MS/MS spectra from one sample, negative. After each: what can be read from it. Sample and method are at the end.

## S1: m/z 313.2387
57.034:11 58.006:33 83.050:29 97.066:16 99.082:183[C6H11O-] 111.082:120 127.077:38[C7H11O2- (loss of C11H22O2)] 129.092:202[C7H13O2- (loss of C11H20O2)] 183.139:415[C11H19O2- (loss of C7H14O2)] 184.143:17 195.139:33[C12H19O2- (loss of C6H14O2)] 277.218:22[C18H29O2- (loss of 2 H2O)] 295.228:90[C18H31O3- (loss of H2O)] 313.238:999[C18H33O4- (precursor)]
Interpretation: C18H34O4, [M-H]-: FA 18:1;O2 or an isomer (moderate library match). The places of the oxygens and of any double bond are not determined. Compound class: fatty acid. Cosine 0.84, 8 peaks. Energy setting: 27.5.

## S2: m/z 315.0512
63.024:69[C5H3-] 65.003:39[C4HO-] 83.014:76[C4H3O2-] 107.014:118 148.017:45 151.004:202 164.011:67 227.036:36[C13H7O4- (loss of C3H4O3)] 255.029:40 271.024:58 299.992:100 300.027:864[C15H8O7-•] 301.030:50 315.051:999[C16H11O7- (precursor)]
Interpretation: Level 2: Isorhamnetin | C16H12O7 | [M-H]- | COc1cc(-c2oc3cc(O)cc(O)c3c(=O)c2O)ccc1O The isomer Tamarixetin (COc1ccc(-c2oc3cc(O)cc(O)c3c(=O)c2O)cc1O) fits about as well. Class: Flavonoids. Energy setting: 27.5.

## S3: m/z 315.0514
148.017:32 227.035:29[C13H7O4- (loss of C3H4O3)] 243.030:118[C13H7O5- (loss of C3H4O2)] 254.022:21 255.030:245 271.025:590 272.030:41 299.994:61 300.027:999[C15H8O7-•] 301.031:63 315.051:392[C16H11O7- (precursor)]
Interpretation: C16H12O7, seen as [M-H]-. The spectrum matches 3-O-methylquercetin, COc1c(-c2ccc(O)c(O)c2)oc2cc(O)cc(O)c2c1=O (MSI level 2). Belongs to Flavonoids. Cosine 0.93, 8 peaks. Energy setting: 27.5.

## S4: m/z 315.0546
108.022:24 120.997:999[C3H5O3S- (loss of C10H10O4)] 123.009:44 125.025:53[C6H5O3- (loss of C7H10O4S)] 130.088:38 134.037:238[C8H6O2-•] 143.119:25 149.061:199[C9H9O2- (loss of C4H6O5S)] 153.019:23 153.056:29 169.014:43[C7H5O5- (loss of C6H10O2S)] 193.050:41[C10H9O4- (loss of C3H6O3S)] 253.119:31 300.999:27
Interpretation: C13H15O7S-; most likely C13H16O7S as [M-H]-. No structure assigned. Estimated probability 0.94. Energy setting: 27.5.
Structure candidates for C13H16O7S [M-H]-, most likely first: COc1cc(C(CC(=O)O)SCC(O)C(=O)O)ccc1O (in silico), p=16%; none of these, p=84%

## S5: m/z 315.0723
71.014:20 108.022:999[C6H4O2-•] 109.030:440[C6H5O2-] 152.012:679[C7H4O4-•] 153.020:372[C7H5O4- (loss of C6H10O5)] 315.072:765[C13H15O9- (precursor)]
Interpretation: C13H15O9-; most likely C13H16O9 as [M-H]-. No structure assigned. Likely class: Organooxygen compounds. Estimated probability 1.00. Energy setting: 27.5.
Structure candidates for C13H16O9 [M-H]-, most likely first: gentisic acid 5-O-beta-glucoside, O=C(O)c1cc(OC2OC(CO)C(O)C(O)C2O)ccc1O, p=15%; Protocatechuic acid 4-O-beta-glucoside, O=C(O)c1ccc(OC2OC(CO)C(O)C(O)C2O)c(O)c1, p=4%; 2,3-dihydroxybenzoic acid 3-O-glucoside, O=C(O)c1cccc(OC2OC(CO)C(O)C(O)C2O)c1O, p=3%; 2,5-dihydroxybenzoic acid 2-O-glucoside, O=C(O)c1cc(O)ccc1OC1OC(CO)C(O)C(O)C1O, p=3%; none of these, p=75%

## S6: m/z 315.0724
71.014:21 85.030:23 108.022:999[C6H4O2-•] 109.030:285[C6H5O2-] 152.012:680[C7H4O4-•] 153.020:260[C7H5O4- (loss of C6H10O5)] 315.072:686[C13H15O9- (precursor)]
Interpretation: C13H15O9-; most likely C13H16O9 as [M-H]-. No structure assigned. Likely class: Organooxygen compounds. Estimated probability 1.00. Energy setting: 27.5.
Structure candidates for C13H16O9 [M-H]-, most likely first: gentisic acid 5-O-beta-glucoside, O=C(O)c1cc(OC2OC(CO)C(O)C(O)C2O)ccc1O, p=15%; Protocatechuic acid 4-O-beta-glucoside, O=C(O)c1ccc(OC2OC(CO)C(O)C(O)C2O)c(O)c1, p=4%; 2,3-dihydroxybenzoic acid 3-O-glucoside, O=C(O)c1cccc(OC2OC(CO)C(O)C(O)C2O)c1O, p=3%; 2,5-dihydroxybenzoic acid 2-O-glucoside, O=C(O)c1cc(O)ccc1OC1OC(CO)C(O)C(O)C1O, p=3%; none of these, p=75%

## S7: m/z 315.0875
81.035:207[C5H5O-] 95.050:243[C6H7O-] 97.030:83[C5H5O2-] 99.045:118[C5H7O2-] 119.050:135[C8H7O- (loss of C9H8O5)] 123.045:226[C7H7O2- (loss of C10H8O4)] 125.025:288[C6H5O3- (loss of C11H10O3)] 137.061:263[C8H9O2- (loss of C9H6O4)] 165.056:123[C9H9O3- (loss of C8H6O3)] 167.035:634[C8H7O4- (loss of C9H8O2)] 189.056:91[C11H9O3- (loss of C6H6O3)] 209.046:268[C10H9O5- (loss of C7H6O)] 299.992:79 315.088:999[C17H15O6- (precursor)]
Interpretation: Composition C17H15O6-; not identified further. Estimated probability 1.00. Energy setting: 27.5.

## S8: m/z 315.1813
69.034:26 95.050:307[C6H7O-] 97.066:999[C6H9O-] 115.077:86[C6H11O2-] 127.113:23[C8H15O- (loss of C8H12O5)] 139.113:62 141.056:32[C7H9O3- (loss of C9H18O3)] 159.067:183[C7H11O4- (loss of C9H16O2)] 173.118:515[C9H17O3- (loss of C7H10O3)] 174.121:31 201.113:71 253.181:58 297.171:89 315.181:872[C16H27O6- (precursor)]
Interpretation: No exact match. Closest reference: Cyclohexane-1,2-dicarboxylic mono carboxyisooctyl ester, CC(CCCOC(=O)C1CCCCC1C(=O)O)CCCC(=O)O ([M-H]- 327.1813), shifted by -12.0000 (-C). (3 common, 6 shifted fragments) That gives C16H28O6 ([M-H]-). The scaffold is a hypothesis. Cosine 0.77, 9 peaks. Energy setting: 27.5.

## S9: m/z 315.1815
57.035:69[C3H5O-] 83.050:73[C5H7O-] 97.066:140[C6H9O-] 111.082:360[C7H11O-] 123.082:70[C8H11O- (loss of C8H16O5)] 125.097:999[C8H13O- (loss of C8H14O5)] 127.077:44[C7H11O2- (loss of C9H16O4)] 145.087:177[C7H13O3- (loss of C9H14O3)] 159.103:101[C8H15O3- (loss of C8H12O3)] 173.082:91[C8H13O4- (loss of C8H14O2)] 187.098:413[C9H15O4- (loss of C7H12O2)] 253.181:66[C15H25O3- (loss of CH2O3)] 297.171:101[C16H25O5- (loss of H2O)] 315.181:932[C16H27O6- (precursor)]
Interpretation: C16H27O6-; most likely C16H28O6 as [M-H]-. No structure assigned. Likely class: Fatty Acyls. Estimated probability 0.99. Energy setting: 27.5.
Structure candidates for C16H28O6 [M-H]-, most likely first: O=C(O)CCCCCC1COOC2(CCCCCC2)OOC1, p=7%; O=C(O)CCCCCCCC(=O)OCCCCCCC(=O)O (in silico), p=5%; none of these, p=88%

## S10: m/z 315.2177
57.035:40[C3H5O-] 69.060:56 97.066:106[C6H9O-] 113.097:85[C7H13O-] 123.082:62[C8H11O- (loss of C9H20O4)] 125.097:686[C8H13O- (loss of C9H18O4)] 126.101:30 135.045:241[C8H7O2- (loss of C9H24O3)] 155.108:35 159.103:999[C8H15O3- (loss of C9H16O2)] 173.118:582[C9H17O3- (loss of C8H14O2)] 174.122:34 179.035:71 315.218:763[C17H31O5- (precursor)]
Interpretation: C17H31O5-; most likely C17H32O5 as [M-H]-. No structure assigned. Estimated probability 0.99. Energy setting: 27.5.

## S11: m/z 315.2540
125.097:10 127.113:33[C8H15O- (loss of C10H20O3)] 141.129:56[C9H17O- (loss of C9H18O3)] 143.108:14 155.108:12[C9H15O2- (loss of C9H20O2)] 171.103:29[C9H15O3- (loss of C9H20O)] 171.139:13[C10H19O2- (loss of C8H16O2)] 201.113:13[C10H17O4- (loss of C8H18)] 279.234:18[C18H31O2- (loss of 2 H2O)] 297.243:83[C18H33O3- (loss of H2O)] 298.246:9 299.992:22 313.238:41 315.254:999[C18H35O4- (precursor)]
Interpretation: Neutral formula C18H36O4 ([M-H]-); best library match 9,10-Dihydroxystearic acid, SMILES CCCCCCCCC(O)C(O)CCCCCCCC(=O)O. Branching and double-bond position are not determined by this spectrum. (Lipids and lipid-like molecules > Fatty Acyls). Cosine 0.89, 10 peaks. Energy setting: 27.5.

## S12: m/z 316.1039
110.025:287[C5H4NO2-] 112.041:82[C5H6NO2-] 123.009:67 125.025:113[C6H5O3- (loss of C7H13NO5)] 136.041:999[C7H6NO2- (loss of C6H12O6)] 137.044:33 140.012:158[C6H4O4-•] 153.056:48[C8H9O3- (loss of C5H9NO5)] 154.050:136 155.035:167[C7H7O4- (loss of C6H11NO4)] 169.014:116[C7H5O5- (loss of C6H13NO3)] 272.078:39 300.999:50 316.105:68[C13H18NO8- (precursor)]
Interpretation: C13H18NO8-; most likely C13H19NO8 as [M-H]-. No structure assigned. Estimated probability 0.86. Energy setting: 27.5.

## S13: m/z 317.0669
71.050:273[C4H7O-] 109.030:184[C6H5O2-] 123.045:116[C7H7O2- (loss of C9H6O5)] 139.040:999[C7H7O3- (loss of C9H6O4)] 151.004:102 163.004:106 165.020:123[C8H5O4- (loss of C8H8O3)] 167.035:139[C8H7O4- (loss of C8H6O3)] 175.040:99[C10H7O3- (loss of C6H6O4)] 177.020:213[C9H5O4- (loss of C7H8O3)] 193.014:147[C9H5O5- (loss of C7H8O2)] 255.066:87[C15H11O4- (loss of CH2O3)] 299.056:584[C16H11O6- (loss of H2O)] 317.067:108[C16H13O7- (precursor)]
Interpretation: Tentative: 2-(3,4-dihydroxyphenyl)-3,5,7-trihydroxy-6-methyl-2,3-dihydrochromen-4-one (C16H14O7, [M-H]-), Cc1c(O)cc2c(c1O)C(=O)C(O)C(c1ccc(O)c(O)c1)O2, or a close isomer. Belongs to Phenylpropanoids and polyketides / Flavonoids. Energy setting: 27.5.

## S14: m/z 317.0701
167.071:54[C9H11O3- (loss of C4H6O4S)] 207.066:475[C11H11O4- (loss of C2H6O3S)] 208.069:25 222.090:113[C12H14O4-•] 237.113:999[C13H17O4- (loss of SO3)] 238.116:47 317.070:135[C13H17O7S- (precursor)]
Interpretation: Best ion formula, uncertain: C13H17O7S-. Estimated probability 0.85. Energy setting: 27.5.

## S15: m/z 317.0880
111.009:29 125.024:26 139.004:65 140.012:901[C6H4O4-•] 141.014:21 155.035:999[C7H7O4- (loss of C6H10O5)] 156.038:28 169.015:23 317.089:62[C13H17O9- (precursor)]
Interpretation: C13H17O9-; most likely C13H18O9 as [M-H]-. No structure assigned. Likely class: Organooxygen compounds. Estimated probability 0.99. Energy setting: 27.5.

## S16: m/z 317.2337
59.014:25[C2H3O2-] 109.030:14[C6H5O2-] 113.098:46[C7H13O-] 127.113:38[C8H15O- (loss of C9H18O4)] 141.092:13[C8H13O2- (loss of C9H20O3)] 143.108:31[C8H15O2- (loss of C9H18O3)] 155.108:16[C9H15O2- (loss of C8H18O3)] 157.087:12[C8H13O3- (loss of C9H20O2)] 157.123:25[C9H17O2- (loss of C8H16O3)] 171.103:13[C9H15O3- (loss of C8H18O2)] 281.214:14 299.223:71[C17H31O4- (loss of H2O)] 315.218:44 317.233:999[C17H33O5- (precursor)]
Interpretation: C17H33O5-; most likely C17H34O5 as [M-H]-. No structure assigned. Likely class: Fatty Acyls. Estimated probability 1.00. Energy setting: 27.5.
Structure candidates for C17H34O5 [M-H]-, most likely first: 9,10,17-trihydroxyheptadecanoic acid, O=C(O)CCCCCCCC(O)C(O)CCCCCCCO, p=19%; O=C(O)CCCCCCC(O)C(O)CCCCCCCCO (in silico), p=8%; 10,11,17-trihydroxyheptadecanoic acid, O=C(O)CCCCCCCCC(O)C(O)CCCCCCO, p=4%; none of these, p=69%

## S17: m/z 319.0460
187.040:206[C11H7O3- (loss of C4H4O5)] 191.035:164[C10H7O4- (loss of C5H4O4)] 215.035:450[C12H7O4- (loss of C3H4O4)] 229.051:201[C13H9O4- (loss of C2H2O4)] 231.031:176[C12H7O5- (loss of C3H4O3)] 233.045:301[C12H9O5- (loss of C3H2O3)] 255.030:173 257.009:177 257.046:332[C14H9O5- (loss of CH2O3)] 258.017:999 273.041:406[C14H9O6- (loss of CH2O2)] 275.057:225[C14H11O6- (loss of CO2)] 301.035:801[C15H9O7- (loss of H2O)] 319.046:284[C15H11O8- (precursor)]
Interpretation: Composition C15H11O8-; not identified further. Estimated probability 1.00. Energy setting: 27.5.

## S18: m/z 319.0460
143.050:78[C10H7O- (loss of C5H4O7)] 159.045:133[C10H7O2- (loss of C5H4O6)] 183.045:207[C12H7O2- (loss of C3H4O6)] 187.040:197[C11H7O3- (loss of C4H4O5)] 191.035:197[C10H7O4- (loss of C5H4O4)] 211.040:274[C13H7O3- (loss of C2H4O5)] 214.027:93 215.035:726[C12H7O4- (loss of C3H4O4)] 229.051:139[C13H9O4- (loss of C2H2O4)] 233.046:378[C12H9O5- (loss of C3H2O3)] 239.035:132 257.046:295[C14H9O5- (loss of CH2O3)] 301.036:999[C15H9O7- (loss of H2O)] 319.047:283[C15H11O8- (precursor)]
Interpretation: Composition C15H11O8-; not identified further. Estimated probability 1.00. Energy setting: 27.5.

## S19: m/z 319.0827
59.014:51 71.014:38 83.050:59[C5H7O-] 89.024:45 93.035:354[C6H5O-] 111.045:136[C6H7O2-] 117.035:85[C8H5O-] 119.050:998[C8H7O-] 120.997:42 137.025:273[C7H5O3- (loss of C9H10O4)] 145.030:227[C9H5O2- (loss of C7H10O5)] 155.035:215[C7H7O4- (loss of C9H8O3)] 163.040:999[C9H7O3- (loss of C7H8O4)] 319.083:143[C16H15O7- (precursor)]
Interpretation: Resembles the [M-H]- spectrum of Dattelic acid (O=C(C=Cc1ccc(O)c(O)c1)OC1CC(C(=O)O)=CC(O)C1O, m/z 335.0772); the precursor differs by -O. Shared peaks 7, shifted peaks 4. Formula C16H16O7, [M-H]-. Reads as one oxygen fewer (a deoxy form). The formula is firmer than the structure. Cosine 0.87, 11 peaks. Energy setting: 27.5.

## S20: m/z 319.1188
122.038:29 137.061:74[C8H9O2- (loss of C9H10O4)] 164.084:27 192.079:86 207.103:999[C12H15O3- (loss of C5H4O3)] 208.106:54
Interpretation: Best ion formula, uncertain: C17H19O6-. Estimated probability 0.69. Energy setting: 27.5.

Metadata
Study organism: Callistemon rigidus
Instrument: Q Exactive
Title: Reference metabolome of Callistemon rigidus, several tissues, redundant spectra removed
